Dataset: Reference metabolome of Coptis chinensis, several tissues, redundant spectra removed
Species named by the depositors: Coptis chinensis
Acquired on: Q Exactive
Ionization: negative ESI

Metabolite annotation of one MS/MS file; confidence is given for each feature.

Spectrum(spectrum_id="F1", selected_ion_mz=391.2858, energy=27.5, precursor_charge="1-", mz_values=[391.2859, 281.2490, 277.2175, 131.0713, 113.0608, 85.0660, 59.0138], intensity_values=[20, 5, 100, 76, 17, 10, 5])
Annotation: Ion C24H39O4-, likely [M-H]- of C24H40O4; structure open. Likely class: Fatty Acyls. (p = 0.99).
Ranked candidates for C24H40O4 [M-H]-: 3-[(6Z,9Z,12Z)-octadeca-6,9,12-trienoyl]oxyhexanoic acid, CCCCCC=CCC=CCC=CCCCCC(=O)OC(CCC)CC(=O)O: 0.26; 5-[(9Z,12Z,15Z)-octadeca-9,12,15-trienoyl]oxyhexanoic acid, CCC=CCC=CCC=CCCCCCCCC(=O)OC(C)CCCC(=O)O: 0.12; not listed: 0.62
Annotated peaks: 59.0138 C2H3O2-; 85.0660 C5H9O-; 113.0608 C6H9O2-; 131.0713 C6H11O3-; 277.2175 C18H29O2- (C6H10O2 lost); 281.2490 C18H33O2- (C6H6O2 lost); 391.2859 precursor

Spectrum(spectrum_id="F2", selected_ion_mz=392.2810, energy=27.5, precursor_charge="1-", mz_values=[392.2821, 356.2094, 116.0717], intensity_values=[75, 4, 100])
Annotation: Ion C23H38NO4-, likely [M-H]- of C23H39NO4; structure open. Likely class: Carboxylic acids and derivatives. (p = 0.91).
Annotated peaks: 116.0717 C5H10NO2-; 392.2821 precursor

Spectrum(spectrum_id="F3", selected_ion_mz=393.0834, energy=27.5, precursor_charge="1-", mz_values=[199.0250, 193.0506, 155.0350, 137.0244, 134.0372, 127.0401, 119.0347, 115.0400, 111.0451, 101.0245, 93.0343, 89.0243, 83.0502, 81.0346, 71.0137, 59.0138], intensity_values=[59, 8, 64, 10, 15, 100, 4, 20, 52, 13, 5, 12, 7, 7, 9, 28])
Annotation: Ion C18H17O10-, likely [M-H]- of C18H18O10; structure open. (p = 0.97).
Annotated peaks: 59.0138 C2H3O2-; 71.0137 C3H3O2-; 81.0346 C5H5O-; 83.0502 C5H7O-; 89.0243 C3H5O3-; 93.0343 C6H5O-; 101.0245 C4H5O3-; 111.0451 C6H7O2-; 115.0400 C5H7O3-; 119.0347 C4H7O4-; 127.0401 C6H7O3-; 134.0372 C8H6O2-•; 137.0244 C7H5O3-; 155.0350 C7H7O4-; 193.0506 C10H9O4-; 199.0250 C8H7O6- (C10H10O4 lost)

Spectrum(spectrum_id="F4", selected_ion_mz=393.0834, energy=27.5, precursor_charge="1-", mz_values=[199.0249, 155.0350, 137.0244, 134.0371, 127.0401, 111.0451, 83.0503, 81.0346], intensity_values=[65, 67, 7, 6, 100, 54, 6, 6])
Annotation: Ion C18H17O10-, likely [M-H]- of C18H18O10; structure open. (p = 0.99).
Annotated peaks: 81.0346 C5H5O-; 83.0503 C5H7O-; 111.0451 C6H7O2-; 127.0401 C6H7O3-; 137.0244 C7H5O3-; 155.0350 C7H7O4-; 199.0249 C8H7O6- (C10H10O4 lost)

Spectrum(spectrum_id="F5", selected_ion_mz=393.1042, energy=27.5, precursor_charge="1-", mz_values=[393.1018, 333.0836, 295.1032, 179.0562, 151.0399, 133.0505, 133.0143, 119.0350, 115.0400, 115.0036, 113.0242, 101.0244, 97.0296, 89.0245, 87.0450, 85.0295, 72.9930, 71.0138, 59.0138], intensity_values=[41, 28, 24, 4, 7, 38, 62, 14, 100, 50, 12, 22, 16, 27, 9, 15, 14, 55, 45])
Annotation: The ion is C15H21O12-. (p = 0.99).
Annotated peaks: 59.0138 C2H3O2-; 71.0138 C3H3O2-; 72.9930 C2HO3-; 85.0295 C4H5O2-; 87.0450 C4H7O2-; 89.0245 C3H5O3-; 97.0296 C5H5O2-; 101.0244 C4H5O3-; 113.0242 C5H5O3-; 115.0036 C4H3O4-; 115.0400 C5H7O3-; 119.0350 C4H7O4-; 133.0143 C4H5O5-; 133.0505 C5H9O4-; 151.0399 C8H7O3-; 179.0562 C6H11O6-; 295.1032 C11H19O9- (C4H2O3 lost); 333.0836 C13H17O10- (C2H4O2 lost); 393.1018 precursor

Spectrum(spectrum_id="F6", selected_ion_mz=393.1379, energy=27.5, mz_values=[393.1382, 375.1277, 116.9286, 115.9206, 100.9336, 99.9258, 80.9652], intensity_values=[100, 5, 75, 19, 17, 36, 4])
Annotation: No confident match or formula.

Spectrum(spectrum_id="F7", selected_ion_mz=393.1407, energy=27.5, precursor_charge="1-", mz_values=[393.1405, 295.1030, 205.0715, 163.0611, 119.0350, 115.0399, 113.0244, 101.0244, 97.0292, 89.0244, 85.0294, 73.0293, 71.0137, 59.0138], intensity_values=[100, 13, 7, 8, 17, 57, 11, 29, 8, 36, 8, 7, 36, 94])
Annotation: Level 3: related to the [M-H]- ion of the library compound, CC1=C(COC2OC(CO)C(O)C(O)C2O)C(C(CO)C(=O)O)CC1, with +O2 (+31.9898 Da). 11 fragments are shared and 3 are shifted. Likely C16H26O11, observed as [M-H]-. Treat the relationship as a lead only.
Annotated peaks: 59.0138 C2H3O2-; 71.0137 C3H3O2-; 73.0293 C3H5O2-; 85.0294 C4H5O2-; 89.0244 C3H5O3-; 101.0244 C4H5O3-; 113.0244 C5H5O3-; 119.0350 C4H7O4-; 393.1405 precursor

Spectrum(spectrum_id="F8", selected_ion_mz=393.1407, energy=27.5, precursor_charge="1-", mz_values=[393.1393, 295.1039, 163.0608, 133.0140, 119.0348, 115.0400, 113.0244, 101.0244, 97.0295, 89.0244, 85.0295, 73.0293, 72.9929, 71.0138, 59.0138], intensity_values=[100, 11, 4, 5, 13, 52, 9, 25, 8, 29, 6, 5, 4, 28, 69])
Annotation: The ion is C16H25O11-. (p = 0.98).
Annotated peaks: 59.0138 C2H3O2-; 71.0138 C3H3O2-; 72.9929 C2HO3-; 73.0293 C3H5O2-; 85.0295 C4H5O2-; 89.0244 C3H5O3-; 97.0295 C5H5O2-; 101.0244 C4H5O3-; 113.0244 C5H5O3-; 115.0400 C5H7O3-; 119.0348 C4H7O4-; 133.0140 C4H5O5-; 163.0608 C6H11O5-; 295.1039 C11H19O9- (C5H6O2 lost); 393.1393 precursor

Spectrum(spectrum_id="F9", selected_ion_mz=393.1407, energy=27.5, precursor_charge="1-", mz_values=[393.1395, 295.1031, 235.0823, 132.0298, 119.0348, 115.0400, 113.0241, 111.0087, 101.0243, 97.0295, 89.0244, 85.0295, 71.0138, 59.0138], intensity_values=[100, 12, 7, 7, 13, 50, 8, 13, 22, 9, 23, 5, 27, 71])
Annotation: The ion is C16H25O11-. (p = 0.98).
Annotated peaks: 59.0138 C2H3O2-; 71.0138 C3H3O2-; 85.0295 C4H5O2-; 89.0244 C3H5O3-; 97.0295 C5H5O2-; 101.0243 C4H5O3-; 111.0087 C5H3O3-; 113.0241 C5H5O3-; 115.0400 C5H7O3-; 119.0348 C4H7O4-; 235.0823 C9H15O7- (C7H10O4 lost); 295.1031 C11H19O9- (C5H6O2 lost); 393.1395 precursor

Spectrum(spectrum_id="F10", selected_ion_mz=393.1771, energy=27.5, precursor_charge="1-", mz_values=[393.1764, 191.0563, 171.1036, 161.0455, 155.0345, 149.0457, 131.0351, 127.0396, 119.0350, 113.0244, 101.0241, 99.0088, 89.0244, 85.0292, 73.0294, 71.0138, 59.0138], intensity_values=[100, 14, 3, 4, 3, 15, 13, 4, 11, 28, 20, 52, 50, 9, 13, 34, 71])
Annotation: The ion is C17H29O10-. (p = 1.00).
Annotated peaks: 59.0138 C2H3O2-; 71.0138 C3H3O2-; 73.0294 C3H5O2-; 85.0292 C4H5O2-; 89.0244 C3H5O3-; 99.0088 C4H3O3-; 101.0241 C4H5O3-; 113.0244 C5H5O3-; 119.0350 C4H7O4-; 127.0396 C6H7O3-; 131.0351 C5H7O4-; 149.0457 C5H9O5-; 155.0345 C7H7O4-; 161.0455 C6H9O5-; 171.1036 C9H15O3-; 191.0563 C7H11O6-; 393.1764 precursor

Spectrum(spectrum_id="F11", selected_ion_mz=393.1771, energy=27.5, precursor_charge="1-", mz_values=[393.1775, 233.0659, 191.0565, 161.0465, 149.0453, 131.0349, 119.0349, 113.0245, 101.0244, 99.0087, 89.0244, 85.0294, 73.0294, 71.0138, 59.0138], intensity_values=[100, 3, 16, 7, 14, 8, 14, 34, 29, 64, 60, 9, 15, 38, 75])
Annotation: The ion is C17H29O10-. (p = 1.00).
Annotated peaks: 59.0138 C2H3O2-; 71.0138 C3H3O2-; 73.0294 C3H5O2-; 85.0294 C4H5O2-; 89.0244 C3H5O3-; 99.0087 C4H3O3-; 101.0244 C4H5O3-; 113.0245 C5H5O3-; 119.0349 C4H7O4-; 131.0349 C5H7O4-; 149.0453 C5H9O5-; 161.0465 C6H9O5-; 191.0565 C7H11O6-; 233.0659 C9H13O7- (C8H16O3 lost); 393.1775 precursor

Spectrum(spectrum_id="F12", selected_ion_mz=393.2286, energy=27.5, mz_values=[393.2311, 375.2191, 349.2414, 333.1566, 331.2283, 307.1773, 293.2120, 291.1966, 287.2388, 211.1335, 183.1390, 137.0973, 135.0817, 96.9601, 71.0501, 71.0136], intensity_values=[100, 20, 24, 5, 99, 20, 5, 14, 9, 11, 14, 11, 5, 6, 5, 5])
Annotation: Unknown.

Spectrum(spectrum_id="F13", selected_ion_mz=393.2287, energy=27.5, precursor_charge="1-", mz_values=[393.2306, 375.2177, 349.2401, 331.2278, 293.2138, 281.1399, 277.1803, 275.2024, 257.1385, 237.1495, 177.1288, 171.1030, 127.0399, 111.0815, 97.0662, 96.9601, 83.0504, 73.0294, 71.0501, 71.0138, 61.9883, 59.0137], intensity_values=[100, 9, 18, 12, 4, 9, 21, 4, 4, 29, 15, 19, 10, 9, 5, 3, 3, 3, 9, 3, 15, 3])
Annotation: The ion is C22H33O6-. (p = 1.00).
Annotated peaks: 59.0137 C2H3O2-; 71.0138 C3H3O2-; 71.0501 C4H7O-; 73.0294 C3H5O2-; 83.0504 C5H7O-; 97.0662 C6H9O-; 111.0815 C7H11O-; 127.0399 C6H7O3-; 171.1030 C9H15O3-; 177.1288 C12H17O-; 237.1495 C14H21O3- (C8H12O3 lost); 275.2024 C18H27O2- (C4H6O4 lost); 277.1803 C17H25O3- (C5H8O3 lost); 281.1399 C15H21O5- (C7H12O lost); 331.2278 C21H31O3- (CH2O3 lost); 349.2401 C21H33O4- (CO2 lost); 375.2177 C22H31O5- (H2O lost); 393.2306 precursor

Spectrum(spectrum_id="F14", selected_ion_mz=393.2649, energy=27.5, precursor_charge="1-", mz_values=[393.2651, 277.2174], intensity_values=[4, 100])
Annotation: Ion C23H37O5-, likely [M-H]- of C23H38O5; structure open. (p = 0.98).
Annotated peaks: 277.2174 C18H29O2- (C5H8O3 lost); 393.2651 precursor

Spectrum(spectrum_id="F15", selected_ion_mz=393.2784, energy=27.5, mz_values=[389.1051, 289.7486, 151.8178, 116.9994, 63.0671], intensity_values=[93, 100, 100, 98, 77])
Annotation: No confident match or formula.

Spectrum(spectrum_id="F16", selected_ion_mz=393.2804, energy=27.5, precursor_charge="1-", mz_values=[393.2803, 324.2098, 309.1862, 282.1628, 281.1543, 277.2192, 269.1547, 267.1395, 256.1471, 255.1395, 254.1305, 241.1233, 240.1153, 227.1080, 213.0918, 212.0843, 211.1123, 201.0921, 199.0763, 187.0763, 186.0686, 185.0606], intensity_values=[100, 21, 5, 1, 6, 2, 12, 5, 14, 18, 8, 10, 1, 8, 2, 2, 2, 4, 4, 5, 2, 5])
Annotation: Ion C27H37O2-, likely [M-H]- of C27H38O2; structure open. (p = 0.96).
Annotated peaks: 185.0606 C12H9O2-; 187.0763 C12H11O2-; 199.0763 C13H11O2- (C14H26 lost); 201.0921 C13H13O2- (C14H24 lost); 211.1123 C15H15O- (C12H22O lost); 213.0918 C14H13O2- (C13H24 lost); 227.1080 C15H15O2- (C12H22 lost); 241.1233 C16H17O2- (C11H20 lost); 254.1305 C17H18O2-•; 255.1395 C17H19O2- (C10H18 lost); 256.1471 C17H20O2-•; 267.1395 C18H19O2- (C9H18 lost); 269.1547 C18H21O2- (C9H16 lost); 281.1543 C19H21O2- (C8H16 lost); 309.1862 C21H25O2- (C6H12 lost); 324.2098 C22H28O2-•; 393.2803 precursor

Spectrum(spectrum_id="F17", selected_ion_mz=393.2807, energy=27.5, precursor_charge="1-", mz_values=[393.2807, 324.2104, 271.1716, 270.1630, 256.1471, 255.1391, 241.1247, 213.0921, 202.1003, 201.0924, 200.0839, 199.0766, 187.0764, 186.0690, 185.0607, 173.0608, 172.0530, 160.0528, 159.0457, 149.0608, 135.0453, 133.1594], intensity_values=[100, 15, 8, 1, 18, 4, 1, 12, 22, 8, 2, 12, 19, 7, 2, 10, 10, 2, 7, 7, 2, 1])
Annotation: Ion C27H37O2-, likely [M-H]- of C27H38O2; structure open. Likely class: Prenol lipids. (p = 0.98).
Annotated peaks: 135.0453 C8H7O2-; 149.0608 C9H9O2-; 159.0457 C10H7O2-; 160.0528 C10H8O2-•; 172.0530 C11H8O2-•; 173.0608 C11H9O2-; 185.0607 C12H9O2-; 186.0690 C12H10O2-•; 187.0764 C12H11O2-; 199.0766 C13H11O2- (C14H26 lost); 201.0924 C13H13O2- (C14H24 lost); 202.1003 C13H14O2-•; 213.0921 C14H13O2- (C13H24 lost); 255.1391 C17H19O2- (C10H18 lost); 256.1471 C17H20O2-•; 271.1716 C18H23O2- (C9H14 lost); 324.2104 C22H28O2-•; 393.2807 precursor

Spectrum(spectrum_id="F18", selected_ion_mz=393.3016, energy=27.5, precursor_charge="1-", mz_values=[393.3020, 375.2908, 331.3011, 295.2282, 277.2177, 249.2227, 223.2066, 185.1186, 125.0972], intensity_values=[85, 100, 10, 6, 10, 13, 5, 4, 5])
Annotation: Ion C24H41O4-, likely [M-H]- of C24H42O4; structure open. Likely class: Fatty Acyls. (p = 0.96).
Ranked candidates for C24H42O4 [M-H]-: CCCCCC(O)C=CC1C(CCCCCCC(=O)O)=C(CCCC)CC1O: 0.10; CCCCCC(O)C=CC1CCC(=O)C1CCCCCCCCCCC(=O)O: 0.04; not listed: 0.86
Annotated peaks: 125.0972 C8H13O-; 185.1186 C10H17O3-; 223.2066 C15H27O- (C9H14O3 lost); 249.2227 C17H29O- (C7H12O3 lost); 277.2177 C18H29O2- (C6H12O2 lost); 295.2282 C18H31O3- (C6H10O lost); 331.3011 C23H39O- (CH2O3 lost); 375.2908 C24H39O3- (H2O lost); 393.3020 precursor

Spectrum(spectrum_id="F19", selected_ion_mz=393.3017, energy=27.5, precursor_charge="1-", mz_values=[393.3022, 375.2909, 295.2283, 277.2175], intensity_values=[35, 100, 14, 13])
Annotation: Ion C24H41O4-, likely [M-H]- of C24H42O4; structure open. (p = 0.99).
Ranked candidates for C24H42O4 [M-H]-: CCCCCC(O)C=CC1C(CCCCCCC(=O)O)=C(CCCC)CC1O: 0.10; CCCCCC(O)C=CC1CCC(=O)C1CCCCCCCCCCC(=O)O: 0.04; not listed: 0.86
Annotated peaks: 277.2175 C18H29O2- (C6H12O2 lost); 295.2283 C18H31O3- (C6H10O lost); 375.2909 C24H39O3- (H2O lost); 393.3022 precursor

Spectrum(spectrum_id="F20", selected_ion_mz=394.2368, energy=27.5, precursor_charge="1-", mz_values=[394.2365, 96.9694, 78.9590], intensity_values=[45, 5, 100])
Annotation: Ion C18H37NO6P-, likely [M-H]- of C18H38NO6P; structure open. (p = 0.98).
Annotated peaks: 78.9590 O3P-; 96.9694 H2O4P-; 394.2365 precursor
